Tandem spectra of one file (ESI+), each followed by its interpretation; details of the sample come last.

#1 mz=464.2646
- 98.097; 100 C6H12N+
- 99.044; 4 C5H7O2+
- 104.107; 4 C5H14NO+
- 112.112; 4 C7H14N+
- 414.228; 5 C24H32NO5+ (CH6O2 lost)
- 432.237; 10
- 446.257; 5
- 464.263; 38 C25H38NO7+ precursor
ID: Ion formula C25H38NO7+; adduct and structure open. tR 6.3 min.

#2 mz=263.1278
- 93.070; 15 C7H9+
- 95.086; 13 C7H11+
- 105.070; 19 C8H9+
- 107.086; 12 C8H11+
- 109.065; 14 C7H9O+
- 119.086; 22 C9H11+
- 131.086; 18 C10H11+
- 133.101; 14 C10H13+
- 143.086; 19 C11H11+
- 145.101; 18 C11H13+
- 147.080; 13 C10H11O+
- 147.117; 13 C11H15+
- 149.060; 13 C9H9O2+
- 157.102; 20 C12H13+
- 159.117; 14 C12H15+
- 161.060; 13 C10H9O2+
- 161.096; 22 C11H13O+
- 171.117; 16 C13H15+ (C2H4O4 lost)
- 175.075; 16 C11H11O2+ (C4H8O2 lost)
- 175.112; 24 C12H15O+ (C3H4O3 lost)
- 185.096; 13 C13H13O+ (C2H6O3 lost)
- 185.133; 14 C14H17+ (CH2O4 lost)
- 189.128; 16 C13H17O+ (C2H2O3 lost)
- 199.112; 25 C14H15O+ (CH2O2 + H2O lost)
- 203.070; 25
- 203.107; 47 C13H15O2+ (C2H4O2 lost)
- 217.086; 24 C13H13O3+ (C2H6O lost)
- 217.122; 59 C14H17O2+ (CH2O2 lost)
- 217.156; 15
- 221.117; 19
- 232.043; 14
- 235.082; 18
- 245.080; 38
- 245.117; 56
- 245.154; 30
- 263.128; 100 C15H19O4+ precursor
ID: Ion formula C15H19O4+; adduct and structure open. tR 6.3 min.

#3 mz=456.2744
- 110.097; 6 C7H12N+
- 248.201; 5 C16H26NO+
- 257.177; 6
- 258.185; 48 C17H24NO+
- 274.180; 22 C17H24NO2+
- 402.243; 14 C27H32NO2+ (3 H2O lost)
- 420.253; 32 C27H34NO3+ (2 H2O lost)
- 438.264; 100 C27H36NO4+ (H2O lost)
- 456.275; 45 C27H38NO5+ precursor
ID: Ion formula C27H38NO5+; adduct and structure open. tR 6.3 min.

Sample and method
Source given for the study: environmental samples
MS platform: Q Exactive
Preparation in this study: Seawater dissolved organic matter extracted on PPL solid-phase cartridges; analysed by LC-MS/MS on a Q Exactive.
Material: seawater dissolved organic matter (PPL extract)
Extract: PPL solid phase extraction
Setting: coastal survey (SMART)
Study: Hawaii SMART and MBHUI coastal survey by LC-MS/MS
Tags: DOM, Hawaii, Non-targeted LC-MS/MS
